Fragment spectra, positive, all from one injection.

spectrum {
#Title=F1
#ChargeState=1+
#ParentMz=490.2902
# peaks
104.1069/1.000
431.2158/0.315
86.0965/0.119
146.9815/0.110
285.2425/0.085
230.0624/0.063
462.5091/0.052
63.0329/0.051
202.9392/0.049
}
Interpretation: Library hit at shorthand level: LPC 14:0 | C22H46NO7P | [M+Na]+. Class: lysophosphatidylcholine. It comes off at 5.7 min.
Peaks: m/z 86.0965 C5H12N+ | m/z 104.1069 C5H14NO+ | m/z 146.9815 C2H5NaO4P+ | m/z 285.2425 C17H33O3+ | m/z 431.2158 C19H37NaO7P+

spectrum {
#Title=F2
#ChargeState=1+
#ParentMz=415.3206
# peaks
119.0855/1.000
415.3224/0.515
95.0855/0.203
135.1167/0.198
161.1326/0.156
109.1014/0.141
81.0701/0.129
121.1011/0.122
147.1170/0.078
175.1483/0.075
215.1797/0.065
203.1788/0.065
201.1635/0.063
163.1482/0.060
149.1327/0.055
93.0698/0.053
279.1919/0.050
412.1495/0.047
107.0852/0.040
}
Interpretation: The ion is C27H43O3+. Class: Steroids and steroid derivatives. It comes off at 5.7 min.
Peaks: m/z 81.0701 C6H9+ | m/z 93.0698 C7H9+ | m/z 95.0855 C7H11+ | m/z 107.0852 C8H11+ | m/z 109.1014 C8H13+ | m/z 119.0855 C9H11+ | m/z 121.1011 C9H13+ | m/z 135.1167 C10H15+ | m/z 147.1170 C11H15+ | m/z 149.1327 C11H17+ | m/z 161.1326 C12H17+ | m/z 163.1482 C12H19+ | m/z 175.1483 C13H19+ | m/z 201.1635 C15H21+ | m/z 203.1788 C15H23+ | m/z 215.1797 C16H23+ | m/z 415.3224 C27H43O3+ precursor

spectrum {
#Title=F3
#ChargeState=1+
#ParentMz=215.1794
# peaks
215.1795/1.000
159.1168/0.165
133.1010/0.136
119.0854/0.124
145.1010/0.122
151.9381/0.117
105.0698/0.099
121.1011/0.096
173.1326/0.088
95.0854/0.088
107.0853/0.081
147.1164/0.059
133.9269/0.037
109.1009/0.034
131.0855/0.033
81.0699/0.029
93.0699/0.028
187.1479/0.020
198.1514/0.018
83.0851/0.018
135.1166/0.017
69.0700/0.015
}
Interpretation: The ion is C16H23+. It comes off at 5.7 min.
Peaks: m/z 69.0700 C5H9+ | m/z 81.0699 C6H9+ | m/z 83.0851 C6H11+ | m/z 93.0699 C7H9+ | m/z 95.0854 C7H11+ | m/z 105.0698 C8H9+ | m/z 107.0853 C8H11+ | m/z 109.1009 C8H13+ | m/z 119.0854 C9H11+ | m/z 121.1011 C9H13+ | m/z 131.0855 C10H11+ | m/z 133.1010 C10H13+ | m/z 135.1166 C10H15+ | m/z 145.1010 C11H13+ | m/z 147.1164 C11H15+ | m/z 159.1168 C12H15+ | m/z 173.1326 C13H17+ | m/z 187.1479 C14H19+ | m/z 215.1795 C16H23+ precursor

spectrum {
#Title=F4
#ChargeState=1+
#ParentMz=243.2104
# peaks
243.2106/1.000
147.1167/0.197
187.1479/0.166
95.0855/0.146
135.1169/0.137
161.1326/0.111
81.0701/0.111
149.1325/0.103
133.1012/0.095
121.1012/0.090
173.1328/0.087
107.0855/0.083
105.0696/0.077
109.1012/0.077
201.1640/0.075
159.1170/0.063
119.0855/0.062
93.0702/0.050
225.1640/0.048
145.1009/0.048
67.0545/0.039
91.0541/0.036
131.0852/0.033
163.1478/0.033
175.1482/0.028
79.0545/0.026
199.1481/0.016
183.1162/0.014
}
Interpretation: The ion is C18H27+. It comes off at 5.7 min.
Peaks: m/z 67.0545 C5H7+ | m/z 79.0545 C6H7+ | m/z 81.0701 C6H9+ | m/z 91.0541 C7H7+ | m/z 93.0702 C7H9+ | m/z 95.0855 C7H11+ | m/z 105.0696 C8H9+ | m/z 107.0855 C8H11+ | m/z 109.1012 C8H13+ | m/z 119.0855 C9H11+ | m/z 121.1012 C9H13+ | m/z 131.0852 C10H11+ | m/z 133.1012 C10H13+ | m/z 135.1169 C10H15+ | m/z 145.1009 C11H13+ | m/z 147.1167 C11H15+ | m/z 149.1325 C11H17+ | m/z 159.1170 C12H15+ | m/z 161.1326 C12H17+ | m/z 163.1478 C12H19+ | m/z 173.1328 C13H17+ | m/z 175.1482 C13H19+ | m/z 187.1479 C14H19+ | m/z 199.1481 C15H19+ | m/z 201.1640 C15H21+ | m/z 243.2106 C18H27+ precursor

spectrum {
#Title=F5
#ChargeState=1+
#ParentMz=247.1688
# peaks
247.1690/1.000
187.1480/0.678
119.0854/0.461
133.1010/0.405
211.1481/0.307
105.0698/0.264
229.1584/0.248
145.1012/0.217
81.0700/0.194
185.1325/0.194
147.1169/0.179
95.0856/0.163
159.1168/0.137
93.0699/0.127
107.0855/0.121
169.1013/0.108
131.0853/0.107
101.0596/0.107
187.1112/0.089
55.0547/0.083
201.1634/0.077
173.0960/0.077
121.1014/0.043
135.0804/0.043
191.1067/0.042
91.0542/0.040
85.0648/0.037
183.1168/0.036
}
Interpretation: The ion is C16H23O2+. It comes off at 5.7 min.
Peaks: m/z 55.0547 C4H7+ | m/z 81.0700 C6H9+ | m/z 85.0648 C5H9O+ | m/z 91.0542 C7H7+ | m/z 93.0699 C7H9+ | m/z 95.0856 C7H11+ | m/z 101.0596 C5H9O2+ | m/z 105.0698 C8H9+ | m/z 107.0855 C8H11+ | m/z 119.0854 C9H11+ | m/z 121.1014 C9H13+ | m/z 131.0853 C10H11+ | m/z 133.1010 C10H13+ | m/z 135.0804 C9H11O+ | m/z 145.1012 C11H13+ | m/z 147.1169 C11H15+ | m/z 159.1168 C12H15+ | m/z 169.1013 C13H13+ | m/z 173.0960 C12H13O+ | m/z 183.1168 C14H15+ | m/z 185.1325 C14H17+ | m/z 187.1112 C13H15O+ | m/z 187.1480 C14H19+ | m/z 191.1067 C12H15O2+ | m/z 201.1634 C15H21+ | m/z 211.1481 C16H19+ | m/z 229.1584 C16H21O+ | m/z 247.1690 C16H23O2+ precursor

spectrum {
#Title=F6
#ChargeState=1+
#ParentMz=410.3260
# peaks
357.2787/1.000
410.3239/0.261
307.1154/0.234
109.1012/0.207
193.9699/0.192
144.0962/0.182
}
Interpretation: The ion is C24H44NO4+. Class: Steroids and steroid derivatives. It comes off at 5.7 min.
Structure candidates for C24H40O4 [M+NH4]+, most likely first: Hyodeoxycholic acid, CC(CCC(=O)O)C1CCC2C3CC(O)C4CC(O)CCC4(C)C3CCC12C: 32% | Isodeoxycholic acid, CC(CCC(=O)O)C1CCC2C3C(O)CC4CCCCC4(C)C3CC(O)C12C: 4% | CC(CCC(=O)O)C1C(O)(O)CC2C3CCC4CCCCC4(C)C3CCC21C: 3% | something else: 61%
Peaks: m/z 109.1012 C8H13+ | m/z 357.2787 C24H37O2+ | m/z 410.3239 C24H44NO4+ precursor

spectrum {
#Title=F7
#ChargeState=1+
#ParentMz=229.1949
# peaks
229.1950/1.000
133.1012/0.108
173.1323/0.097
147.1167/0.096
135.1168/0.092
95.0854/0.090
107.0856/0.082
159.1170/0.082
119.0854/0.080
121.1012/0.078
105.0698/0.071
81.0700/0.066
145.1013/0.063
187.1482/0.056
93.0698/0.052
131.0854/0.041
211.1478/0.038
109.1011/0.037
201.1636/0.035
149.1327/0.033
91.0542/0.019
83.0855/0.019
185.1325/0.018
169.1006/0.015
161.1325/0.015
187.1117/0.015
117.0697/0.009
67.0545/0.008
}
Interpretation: The ion is C17H25+. It comes off at 5.7 min.
Peaks: m/z 67.0545 C5H7+ | m/z 81.0700 C6H9+ | m/z 83.0855 C6H11+ | m/z 91.0542 C7H7+ | m/z 93.0698 C7H9+ | m/z 95.0854 C7H11+ | m/z 105.0698 C8H9+ | m/z 107.0856 C8H11+ | m/z 109.1011 C8H13+ | m/z 117.0697 C9H9+ | m/z 119.0854 C9H11+ | m/z 121.1012 C9H13+ | m/z 131.0854 C10H11+ | m/z 133.1012 C10H13+ | m/z 135.1168 C10H15+ | m/z 145.1013 C11H13+ | m/z 147.1167 C11H15+ | m/z 149.1327 C11H17+ | m/z 159.1170 C12H15+ | m/z 161.1325 C12H17+ | m/z 173.1323 C13H17+ | m/z 185.1325 C14H17+ | m/z 187.1482 C14H19+ | m/z 201.1636 C15H21+ | m/z 229.1950 C17H25+ precursor

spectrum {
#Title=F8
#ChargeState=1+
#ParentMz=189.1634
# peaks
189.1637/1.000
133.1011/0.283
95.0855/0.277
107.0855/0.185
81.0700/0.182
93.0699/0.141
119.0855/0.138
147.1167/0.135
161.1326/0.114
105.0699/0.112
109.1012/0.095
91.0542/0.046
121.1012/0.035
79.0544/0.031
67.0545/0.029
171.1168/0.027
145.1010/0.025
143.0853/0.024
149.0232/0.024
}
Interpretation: The ion is C14H21+. It comes off at 5.7 min.
Peaks: m/z 67.0545 C5H7+ | m/z 79.0544 C6H7+ | m/z 81.0700 C6H9+ | m/z 91.0542 C7H7+ | m/z 93.0699 C7H9+ | m/z 95.0855 C7H11+ | m/z 105.0699 C8H9+ | m/z 107.0855 C8H11+ | m/z 109.1012 C8H13+ | m/z 119.0855 C9H11+ | m/z 121.1012 C9H13+ | m/z 133.1011 C10H13+ | m/z 145.1010 C11H13+ | m/z 147.1167 C11H15+ | m/z 161.1326 C12H17+ | m/z 189.1637 C14H21+ precursor

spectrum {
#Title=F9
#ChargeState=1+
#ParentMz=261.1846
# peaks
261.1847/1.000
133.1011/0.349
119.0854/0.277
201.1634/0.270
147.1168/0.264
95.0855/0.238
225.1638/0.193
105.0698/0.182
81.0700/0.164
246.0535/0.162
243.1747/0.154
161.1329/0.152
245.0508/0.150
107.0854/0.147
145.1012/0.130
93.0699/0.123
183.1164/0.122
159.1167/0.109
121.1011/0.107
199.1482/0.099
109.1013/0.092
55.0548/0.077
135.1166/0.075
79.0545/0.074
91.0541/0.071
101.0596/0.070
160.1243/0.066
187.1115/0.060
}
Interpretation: The ion is C17H25O2+. It comes off at 5.7 min.
Peaks: m/z 55.0548 C4H7+ | m/z 79.0545 C6H7+ | m/z 81.0700 C6H9+ | m/z 91.0541 C7H7+ | m/z 93.0699 C7H9+ | m/z 95.0855 C7H11+ | m/z 101.0596 C5H9O2+ | m/z 105.0698 C8H9+ | m/z 107.0854 C8H11+ | m/z 109.1013 C8H13+ | m/z 119.0854 C9H11+ | m/z 121.1011 C9H13+ | m/z 133.1011 C10H13+ | m/z 135.1166 C10H15+ | m/z 145.1012 C11H13+ | m/z 147.1168 C11H15+ | m/z 159.1167 C12H15+ | m/z 160.1243 C12H16+• | m/z 161.1329 C12H17+ | m/z 183.1164 C14H15+ | m/z 187.1115 C13H15O+ | m/z 199.1482 C15H19+ | m/z 201.1634 C15H21+ | m/z 225.1638 C17H21+ | m/z 243.1747 C17H23O+ | m/z 261.1847 C17H25O2+ precursor

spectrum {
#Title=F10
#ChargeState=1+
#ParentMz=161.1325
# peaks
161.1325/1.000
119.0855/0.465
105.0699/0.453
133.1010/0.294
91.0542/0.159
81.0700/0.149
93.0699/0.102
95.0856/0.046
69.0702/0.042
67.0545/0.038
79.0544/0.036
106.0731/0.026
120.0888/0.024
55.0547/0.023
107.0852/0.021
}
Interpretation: The ion is C12H17+. It comes off at 5.7 min.
Peaks: m/z 55.0547 C4H7+ | m/z 67.0545 C5H7+ | m/z 69.0702 C5H9+ | m/z 79.0544 C6H7+ | m/z 81.0700 C6H9+ | m/z 91.0542 C7H7+ | m/z 93.0699 C7H9+ | m/z 95.0856 C7H11+ | m/z 105.0699 C8H9+ | m/z 107.0852 C8H11+ | m/z 119.0855 C9H11+ | m/z 133.1010 C10H13+ | m/z 161.1325 C12H17+ precursor

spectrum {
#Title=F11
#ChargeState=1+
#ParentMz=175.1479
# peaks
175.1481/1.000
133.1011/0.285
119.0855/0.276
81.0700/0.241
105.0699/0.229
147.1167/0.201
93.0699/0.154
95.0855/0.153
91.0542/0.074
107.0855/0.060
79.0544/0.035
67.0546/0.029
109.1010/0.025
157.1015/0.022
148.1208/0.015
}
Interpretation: The ion is C13H19+. It comes off at 5.8 min.
Peaks: m/z 67.0546 C5H7+ | m/z 79.0544 C6H7+ | m/z 81.0700 C6H9+ | m/z 91.0542 C7H7+ | m/z 93.0699 C7H9+ | m/z 95.0855 C7H11+ | m/z 105.0699 C8H9+ | m/z 107.0855 C8H11+ | m/z 109.1010 C8H13+ | m/z 119.0855 C9H11+ | m/z 133.1011 C10H13+ | m/z 147.1167 C11H15+ | m/z 175.1481 C13H19+ precursor

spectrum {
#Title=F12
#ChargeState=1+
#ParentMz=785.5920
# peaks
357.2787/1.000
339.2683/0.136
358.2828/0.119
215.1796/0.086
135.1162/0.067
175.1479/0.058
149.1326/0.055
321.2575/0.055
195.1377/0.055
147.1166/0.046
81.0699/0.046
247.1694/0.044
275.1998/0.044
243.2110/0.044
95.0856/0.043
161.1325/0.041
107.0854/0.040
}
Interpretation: The ion is C48H81O8+. Class: Steroids and steroid derivatives. It comes off at 5.8 min.
Structure candidates for C24H40O4 [2M+H]+, most likely first: Deoxycholic acid, CC(CCC(=O)O)C1CCC2C3CCC4CC(O)CCC4(C)C3CC(O)C12C: 30% | ChenoDeoxyCholic acid, CC(CCC(=O)O)C1CCC2C3C(O)CC4CC(O)CCC4(C)C3CCC12C: 13% | Hyodeoxycholic acid, CC(CCC(=O)O)C1CCC2C3CC(O)C4CC(O)CCC4(C)C3CCC12C: 5% | CC(CCC(=O)O)C1CCC2C3CCC4CC(O)CCC4(C)C3C(O)CC12C: 4% | 1beta,3alpha-Dihydroxy-5beta-cholan-24-oic Acid, CC(CCC(=O)O)C1CCC2C3CCC4CC(O)CC(O)C4(C)C3CCC12C: 3% | something else: 45%
Peaks: m/z 81.0699 C6H9+ | m/z 95.0856 C7H11+ | m/z 107.0854 C8H11+ | m/z 135.1162 C10H15+ | m/z 147.1166 C11H15+ | m/z 149.1326 C11H17+ | m/z 161.1325 C12H17+ | m/z 175.1479 C13H19+ | m/z 195.1377 C12H19O2+ | m/z 215.1796 C16H23+ | m/z 243.2110 C18H27+ | m/z 247.1694 C16H23O2+ | m/z 275.1998 C18H27O2+ | m/z 321.2575 C24H33+ | m/z 339.2683 C24H35O+ | m/z 357.2787 C24H37O2+

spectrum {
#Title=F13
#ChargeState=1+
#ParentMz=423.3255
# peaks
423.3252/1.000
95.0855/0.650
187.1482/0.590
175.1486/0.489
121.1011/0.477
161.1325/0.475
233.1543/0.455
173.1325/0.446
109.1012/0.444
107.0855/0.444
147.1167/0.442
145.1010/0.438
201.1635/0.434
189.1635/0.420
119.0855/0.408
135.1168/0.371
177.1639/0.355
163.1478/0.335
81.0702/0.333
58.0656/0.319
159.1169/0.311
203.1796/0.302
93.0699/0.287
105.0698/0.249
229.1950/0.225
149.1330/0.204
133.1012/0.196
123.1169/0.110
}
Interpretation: The ion is C29H43O2+. It comes off at 5.8 min.
Peaks: m/z 81.0702 C6H9+ | m/z 93.0699 C7H9+ | m/z 95.0855 C7H11+ | m/z 105.0698 C8H9+ | m/z 107.0855 C8H11+ | m/z 109.1012 C8H13+ | m/z 119.0855 C9H11+ | m/z 121.1011 C9H13+ | m/z 123.1169 C9H15+ | m/z 133.1012 C10H13+ | m/z 135.1168 C10H15+ | m/z 145.1010 C11H13+ | m/z 147.1167 C11H15+ | m/z 149.1330 C11H17+ | m/z 159.1169 C12H15+ | m/z 161.1325 C12H17+ | m/z 163.1478 C12H19+ | m/z 173.1325 C13H17+ | m/z 175.1486 C13H19+ | m/z 177.1639 C13H21+ | m/z 187.1482 C14H19+ | m/z 189.1635 C14H21+ | m/z 201.1635 C15H21+ | m/z 203.1796 C15H23+ | m/z 229.1950 C17H25+ | m/z 233.1543 C15H21O2+ | m/z 423.3252 C29H43O2+ precursor

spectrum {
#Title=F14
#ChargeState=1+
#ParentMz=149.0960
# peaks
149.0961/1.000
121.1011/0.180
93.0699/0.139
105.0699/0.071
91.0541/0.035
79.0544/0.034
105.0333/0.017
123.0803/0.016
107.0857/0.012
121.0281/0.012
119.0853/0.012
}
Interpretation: The ion is C10H13O+. It comes off at 5.8 min.
Peaks: m/z 79.0544 C6H7+ | m/z 91.0541 C7H7+ | m/z 93.0699 C7H9+ | m/z 105.0333 C7H5O+ | m/z 105.0699 C8H9+ | m/z 107.0857 C8H11+ | m/z 119.0853 C9H11+ | m/z 121.1011 C9H13+ | m/z 123.0803 C8H11O+ | m/z 149.0961 C10H13O+ precursor

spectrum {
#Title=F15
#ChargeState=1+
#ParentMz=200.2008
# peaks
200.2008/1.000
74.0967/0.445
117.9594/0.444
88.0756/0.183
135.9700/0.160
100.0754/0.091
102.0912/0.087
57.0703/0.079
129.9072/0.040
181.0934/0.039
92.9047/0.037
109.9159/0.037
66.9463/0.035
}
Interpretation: C12H26NO+; most likely C12H25NO as [M+H]+. No structure assigned. Class: Fatty Acyls. It comes off at 6.0 min.
Structure candidates for C12H25NO [M+H]+, most likely first: N,N-diethyloctanamide, CCCCCCCC(=O)N(CC)CC: 9% | Dodecanamide, CCCCCCCCCCCC(N)=O: 7% | something else: 84%
Peaks: m/z 57.0703 C4H9+ | m/z 74.0967 C4H12N+ | m/z 88.0756 C4H10NO+ | m/z 100.0754 C5H10NO+ | m/z 102.0912 C5H12NO+ | m/z 200.2008 C12H26NO+ precursor

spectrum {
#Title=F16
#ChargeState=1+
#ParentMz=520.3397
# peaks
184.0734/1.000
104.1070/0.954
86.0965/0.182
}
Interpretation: Level 3: LPC 18:2 | C26H50NO7P | [M+H]+. It comes off at 6.0 min.
Peaks: m/z 86.0965 C5H12N+ | m/z 104.1070 C5H14NO+ | m/z 184.0734 C5H15NO4P+

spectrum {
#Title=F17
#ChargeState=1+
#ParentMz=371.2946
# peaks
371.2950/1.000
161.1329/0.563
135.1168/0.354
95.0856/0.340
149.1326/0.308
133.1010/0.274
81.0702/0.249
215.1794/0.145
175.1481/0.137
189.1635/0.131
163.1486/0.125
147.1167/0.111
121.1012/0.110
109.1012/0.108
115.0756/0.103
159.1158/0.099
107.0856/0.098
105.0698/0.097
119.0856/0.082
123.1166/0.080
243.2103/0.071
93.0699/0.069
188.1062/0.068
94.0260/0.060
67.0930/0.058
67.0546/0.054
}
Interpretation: The ion is C25H39O2+. Class: Steroids and steroid derivatives. It comes off at 6.1 min.
Peaks: m/z 67.0546 C5H7+ | m/z 81.0702 C6H9+ | m/z 93.0699 C7H9+ | m/z 95.0856 C7H11+ | m/z 105.0698 C8H9+ | m/z 107.0856 C8H11+ | m/z 109.1012 C8H13+ | m/z 115.0756 C6H11O2+ | m/z 119.0856 C9H11+ | m/z 121.1012 C9H13+ | m/z 123.1166 C9H15+ | m/z 133.1010 C10H13+ | m/z 135.1168 C10H15+ | m/z 147.1167 C11H15+ | m/z 149.1326 C11H17+ | m/z 161.1329 C12H17+ | m/z 163.1486 C12H19+ | m/z 175.1481 C13H19+ | m/z 189.1635 C14H21+ | m/z 215.1794 C16H23+ | m/z 243.2103 C18H27+ | m/z 371.2950 C25H39O2+ precursor

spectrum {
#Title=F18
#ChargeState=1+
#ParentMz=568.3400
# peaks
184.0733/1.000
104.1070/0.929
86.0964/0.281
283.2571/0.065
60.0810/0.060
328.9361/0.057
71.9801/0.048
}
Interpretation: Level 3: LPC 22:6 | C30H50NO7P | [M+H]+. It comes off at 6.1 min.
Peaks: m/z 60.0810 C3H10N+ | m/z 86.0964 C5H12N+ | m/z 104.1070 C5H14NO+ | m/z 184.0733 C5H15NO4P+

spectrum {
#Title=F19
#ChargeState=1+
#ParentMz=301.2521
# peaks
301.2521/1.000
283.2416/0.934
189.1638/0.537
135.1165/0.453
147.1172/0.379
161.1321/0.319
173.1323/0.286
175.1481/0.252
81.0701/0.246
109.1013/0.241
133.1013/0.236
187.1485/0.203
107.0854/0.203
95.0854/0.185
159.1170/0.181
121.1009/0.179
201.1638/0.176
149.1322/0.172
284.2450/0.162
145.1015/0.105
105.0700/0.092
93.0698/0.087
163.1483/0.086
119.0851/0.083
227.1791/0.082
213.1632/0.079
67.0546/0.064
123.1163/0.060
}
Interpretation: The ion is C21H33O+. Class: Steroids and steroid derivatives. It comes off at 6.1 min.
Peaks: m/z 67.0546 C5H7+ | m/z 81.0701 C6H9+ | m/z 93.0698 C7H9+ | m/z 95.0854 C7H11+ | m/z 105.0700 C8H9+ | m/z 107.0854 C8H11+ | m/z 109.1013 C8H13+ | m/z 119.0851 C9H11+ | m/z 121.1009 C9H13+ | m/z 123.1163 C9H15+ | m/z 133.1013 C10H13+ | m/z 135.1165 C10H15+ | m/z 145.1015 C11H13+ | m/z 147.1172 C11H15+ | m/z 149.1322 C11H17+ | m/z 159.1170 C12H15+ | m/z 161.1321 C12H17+ | m/z 163.1483 C12H19+ | m/z 173.1323 C13H17+ | m/z 175.1481 C13H19+ | m/z 187.1485 C14H19+ | m/z 189.1638 C14H21+ | m/z 201.1638 C15H21+ | m/z 213.1632 C16H21+ | m/z 227.1791 C17H23+ | m/z 283.2416 C21H31+ | m/z 301.2521 C21H33O+ precursor

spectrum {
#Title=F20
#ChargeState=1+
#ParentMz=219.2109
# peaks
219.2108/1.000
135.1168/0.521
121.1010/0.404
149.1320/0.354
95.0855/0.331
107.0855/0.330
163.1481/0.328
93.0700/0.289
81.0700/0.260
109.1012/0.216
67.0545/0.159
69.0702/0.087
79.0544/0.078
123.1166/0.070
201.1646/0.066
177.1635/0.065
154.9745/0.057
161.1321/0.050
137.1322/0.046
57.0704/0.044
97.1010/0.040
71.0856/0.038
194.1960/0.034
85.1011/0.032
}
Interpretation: The ion is C16H27+. It comes off at 6.2 min.
Peaks: m/z 57.0704 C4H9+ | m/z 67.0545 C5H7+ | m/z 69.0702 C5H9+ | m/z 71.0856 C5H11+ | m/z 79.0544 C6H7+ | m/z 81.0700 C6H9+ | m/z 85.1011 C6H13+ | m/z 93.0700 C7H9+ | m/z 95.0855 C7H11+ | m/z 97.1010 C7H13+ | m/z 107.0855 C8H11+ | m/z 109.1012 C8H13+ | m/z 121.1010 C9H13+ | m/z 123.1166 C9H15+ | m/z 135.1168 C10H15+ | m/z 137.1322 C10H17+ | m/z 149.1320 C11H17+ | m/z 161.1321 C12H17+ | m/z 163.1481 C12H19+ | m/z 177.1635 C13H21+ | m/z 219.2108 C16H27+ precursor

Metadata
Source: Rattus
Acquired on: Q Exactive
Preparation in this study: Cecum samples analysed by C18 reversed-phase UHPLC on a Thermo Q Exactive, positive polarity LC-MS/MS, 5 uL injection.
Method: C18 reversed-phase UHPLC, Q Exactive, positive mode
Material: cecum
Dataset: SEED - Rat Cecum
